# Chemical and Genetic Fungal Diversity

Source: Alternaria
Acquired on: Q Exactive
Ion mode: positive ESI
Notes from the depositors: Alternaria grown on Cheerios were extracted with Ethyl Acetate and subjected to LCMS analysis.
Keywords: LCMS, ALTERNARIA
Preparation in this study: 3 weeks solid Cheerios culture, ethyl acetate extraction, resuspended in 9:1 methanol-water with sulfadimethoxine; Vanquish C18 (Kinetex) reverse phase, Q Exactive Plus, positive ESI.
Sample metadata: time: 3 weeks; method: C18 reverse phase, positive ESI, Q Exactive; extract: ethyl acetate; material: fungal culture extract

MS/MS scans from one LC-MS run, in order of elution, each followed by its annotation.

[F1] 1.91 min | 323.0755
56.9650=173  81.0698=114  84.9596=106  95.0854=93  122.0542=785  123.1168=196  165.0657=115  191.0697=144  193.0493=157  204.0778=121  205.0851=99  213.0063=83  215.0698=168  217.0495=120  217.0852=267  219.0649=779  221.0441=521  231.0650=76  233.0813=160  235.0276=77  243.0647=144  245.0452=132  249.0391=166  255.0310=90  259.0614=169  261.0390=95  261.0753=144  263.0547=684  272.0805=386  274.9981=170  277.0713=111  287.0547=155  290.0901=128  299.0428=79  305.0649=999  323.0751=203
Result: C15H15O8+; most likely C15H14O8 as [M+H]+. No structure assigned.
Annotated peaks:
- 81.0698 C6H9+
- 95.0854 C7H11+
- 191.0697 C11H11O3+
- 193.0493 C10H9O4+
- 204.0778 C12H12O3+•
- 205.0851 C12H13O3+
- 215.0698 C13H11O3+
- 217.0495 C12H9O4+
- 217.0852 C13H13O3+
- 219.0649 C12H11O4+
- 221.0441 C11H9O5+
- 231.0650 C13H11O4+ (C2H4O4 lost)
- 233.0813 C13H13O4+ (C2H2O4 lost)
- 243.0647 C14H11O4+ (CH4O4 lost)
- 249.0391 C12H9O6+ (C3H6O2 lost)
- 261.0390 C13H9O6+ (C2H6O2 lost)
- 261.0753 C14H13O5+ (CH2O3 lost)
- 263.0547 C13H11O6+ (C2H4O2 lost)
- 287.0547 C15H11O6+ (2 H2O lost)
- 305.0649 C15H13O7+ (H2O lost)
- 323.0751 precursor

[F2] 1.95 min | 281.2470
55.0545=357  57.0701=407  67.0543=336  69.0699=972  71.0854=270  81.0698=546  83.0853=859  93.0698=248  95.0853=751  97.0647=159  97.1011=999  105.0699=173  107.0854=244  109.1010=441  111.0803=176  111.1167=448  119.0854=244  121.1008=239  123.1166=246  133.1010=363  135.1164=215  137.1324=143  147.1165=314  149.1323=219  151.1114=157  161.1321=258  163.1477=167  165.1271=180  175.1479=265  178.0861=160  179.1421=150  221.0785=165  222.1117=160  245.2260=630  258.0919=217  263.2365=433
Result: Composition C18H33O2+; not identified further. Class: Fatty Acyls.
Annotated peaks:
- 55.0545 C4H7+
- 57.0701 C4H9+
- 67.0543 C5H7+
- 69.0699 C5H9+
- 71.0854 C5H11+
- 81.0698 C6H9+
- 83.0853 C6H11+
- 93.0698 C7H9+
- 95.0853 C7H11+
- 97.0647 C6H9O+
- 97.1011 C7H13+
- 105.0699 C8H9+
- 107.0854 C8H11+
- 109.1010 C8H13+
- 111.0803 C7H11O+
- 111.1167 C8H15+
- 119.0854 C9H11+
- 123.1166 C9H15+
- 133.1010 C10H13+
- 135.1164 C10H15+
- 137.1324 C10H17+
- 147.1165 C11H15+
- 149.1323 C11H17+
- 151.1114 C10H15O+
- 163.1477 C12H19+
- 165.1271 C11H17O+
- 179.1421 C12H19O+
- 245.2260 C18H29+ (2 H2O lost)
- 263.2365 C18H31O+ (H2O lost)

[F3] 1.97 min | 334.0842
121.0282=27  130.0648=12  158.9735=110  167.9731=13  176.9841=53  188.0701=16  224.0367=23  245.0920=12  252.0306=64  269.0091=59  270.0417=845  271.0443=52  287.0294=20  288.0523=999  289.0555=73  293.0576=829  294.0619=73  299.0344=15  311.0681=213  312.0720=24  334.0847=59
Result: Unknown.

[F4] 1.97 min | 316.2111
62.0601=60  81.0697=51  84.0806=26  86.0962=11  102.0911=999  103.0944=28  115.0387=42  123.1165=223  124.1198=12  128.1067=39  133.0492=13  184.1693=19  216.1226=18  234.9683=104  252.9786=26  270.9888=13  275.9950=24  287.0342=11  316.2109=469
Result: C16H30NO5+; most likely C16H29NO5 as [M+H]+. No structure assigned. Class: Fatty Acyls.
Structure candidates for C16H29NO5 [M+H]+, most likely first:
- COC(=O)CCC(=O)OCCN1C(C)(C)CC(O)CC1(C)C (11%)
- CC1(C)CC(OC(=O)CCCC(=O)O)CC(C)(C)N1CCO (in silico) (3%)
- COC(=O)CCC(=O)OC1CC(C)(C)N(CCO)C(C)(C)C1 (in silico) (3%)
- other (83%)
Annotated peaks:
- 62.0601 C2H8NO+
- 81.0697 C6H9+
- 102.0911 C5H12NO+
- 115.0387 C5H7O3+
- 123.1165 C9H15+
- 316.2109 precursor

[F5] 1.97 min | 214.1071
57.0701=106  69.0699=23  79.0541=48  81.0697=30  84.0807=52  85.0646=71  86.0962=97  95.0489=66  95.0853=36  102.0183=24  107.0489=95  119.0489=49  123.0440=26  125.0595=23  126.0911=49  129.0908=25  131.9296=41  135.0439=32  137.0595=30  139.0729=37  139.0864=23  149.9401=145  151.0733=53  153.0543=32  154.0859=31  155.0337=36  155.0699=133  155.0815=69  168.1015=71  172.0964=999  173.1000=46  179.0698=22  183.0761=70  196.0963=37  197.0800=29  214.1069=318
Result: C10H16NO4+; most likely C10H15NO4 as [M+H]+. No structure assigned.
Annotated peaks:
- 57.0701 C4H9+
- 79.0541 C6H7+
- 84.0807 C5H10N+
- 85.0646 C5H9O+
- 86.0962 C5H12N+
- 95.0489 C6H7O+
- 107.0489 C7H7O+
- 119.0489 C8H7O+ (C2H9NO3 lost)
- 126.0911 C7H12NO+ (C3H4O3 lost)
- 155.0699 C8H11O3+ (C2H5NO lost)
- 168.1015 C9H14NO2+ (CH2O2 lost)
- 172.0964 C8H14NO3+ (C2H2O lost)
- 214.1069 precursor

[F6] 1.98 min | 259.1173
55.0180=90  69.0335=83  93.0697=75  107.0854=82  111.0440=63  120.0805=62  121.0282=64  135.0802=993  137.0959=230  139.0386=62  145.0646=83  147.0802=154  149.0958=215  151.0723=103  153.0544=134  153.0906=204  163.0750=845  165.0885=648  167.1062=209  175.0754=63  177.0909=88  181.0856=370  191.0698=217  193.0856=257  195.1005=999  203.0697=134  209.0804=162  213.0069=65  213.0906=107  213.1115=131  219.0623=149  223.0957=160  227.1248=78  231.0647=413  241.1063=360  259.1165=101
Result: C12H19O6+; most likely C12H18O6 as [M+H]+. No structure assigned.
Annotated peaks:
- 55.0180 C3H3O+
- 69.0335 C4H5O+
- 93.0697 C7H9+
- 107.0854 C8H11+
- 111.0440 C6H7O2+
- 121.0282 C7H5O2+
- 135.0802 C9H11O+
- 137.0959 C9H13O+
- 139.0386 C7H7O3+
- 145.0646 C10H9O+
- 147.0802 C10H11O+
- 149.0958 C10H13O+
- 153.0544 C8H9O3+
- 153.0906 C9H13O2+
- 163.0750 C10H11O2+ (C2H8O4 lost)
- 167.1062 C10H15O2+ (C2H4O4 lost)
- 175.0754 C11H11O2+ (CH8O4 lost)
- 177.0909 C11H13O2+ (CH6O4 lost)
- 181.0856 C10H13O3+ (C2H6O3 lost)
- 191.0698 C11H11O3+ (CH8O3 lost)
- 193.0856 C11H13O3+ (CH6O3 lost)
- 195.1005 C11H15O3+ (CH2O2 + H2O lost)
- 209.0804 C11H13O4+ (CH6O2 lost)
- 213.1115 C11H17O4+ (CH2O2 lost)
- 223.0957 C12H15O4+ (2 H2O lost)
- 241.1063 C12H17O5+ (H2O lost)
- 259.1165 precursor

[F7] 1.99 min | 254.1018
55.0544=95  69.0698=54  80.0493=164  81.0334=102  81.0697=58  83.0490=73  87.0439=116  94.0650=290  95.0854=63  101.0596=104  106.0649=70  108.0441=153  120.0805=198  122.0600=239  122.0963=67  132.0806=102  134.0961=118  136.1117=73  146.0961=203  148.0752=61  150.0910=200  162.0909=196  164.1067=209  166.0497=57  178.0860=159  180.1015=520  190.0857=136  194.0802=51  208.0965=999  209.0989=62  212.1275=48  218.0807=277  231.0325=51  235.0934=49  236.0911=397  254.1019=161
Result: Composition C12H16NO5+; not identified further.
Annotated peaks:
- 55.0544 C4H7+
- 69.0698 C5H9+
- 80.0493 C5H6N+
- 81.0334 C5H5O+
- 81.0697 C6H9+
- 83.0490 C5H7O+
- 87.0439 C4H7O2+
- 94.0650 C6H8N+
- 95.0854 C7H11+
- 101.0596 C5H9O2+
- 106.0649 C7H8N+
- 108.0441 C6H6NO+
- 120.0805 C8H10N+
- 122.0600 C7H8NO+
- 122.0963 C8H12N+
- 132.0806 C9H10N+
- 134.0961 C9H12N+
- 136.1117 C9H14N+
- 146.0961 C10H12N+
- 148.0752 C9H10NO+
- 150.0910 C9H12NO+
- 162.0909 C10H12NO+ (C2H4O4 lost)
- 164.1067 C10H14NO+ (C2H2O4 lost)
- 166.0497 C8H8NO3+ (C4H8O2 lost)
- 178.0860 C10H12NO2+ (C2H4O3 lost)
- 180.1015 C10H14NO2+ (C2H2O3 lost)
- 190.0857 C11H12NO2+ (CH2O2 + H2O lost)
- 194.0802 C10H12NO3+ (C2H4O2 lost)
- 208.0965 C11H14NO3+ (CH2O2 lost)
- 218.0807 C12H12NO3+ (2 H2O lost)
- 236.0911 C12H14NO4+ (H2O lost)
- 254.1019 precursor

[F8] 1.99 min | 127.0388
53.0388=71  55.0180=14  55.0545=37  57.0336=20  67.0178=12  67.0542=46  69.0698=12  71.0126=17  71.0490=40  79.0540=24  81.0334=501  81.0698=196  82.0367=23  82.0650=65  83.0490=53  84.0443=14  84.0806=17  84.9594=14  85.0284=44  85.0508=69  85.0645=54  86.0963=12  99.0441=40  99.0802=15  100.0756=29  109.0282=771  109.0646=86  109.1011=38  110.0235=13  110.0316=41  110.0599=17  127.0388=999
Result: Composition C6H7O3+; not identified further.
Annotated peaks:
- 53.0388 C4H5+ (C2H2O3 lost)
- 55.0545 C4H7+ (C2O3 lost)
- 71.0490 C4H7O+ (C2O2 lost)
- 81.0334 C5H5O+ (CH2O2 lost)
- 83.0490 C5H7O+ (CO2 lost)
- 85.0284 C4H5O2+ (C2H2O lost)
- 99.0441 C5H7O2+ (CO lost)
- 109.0282 C6H5O2+ (H2O lost)
- 127.0388 precursor
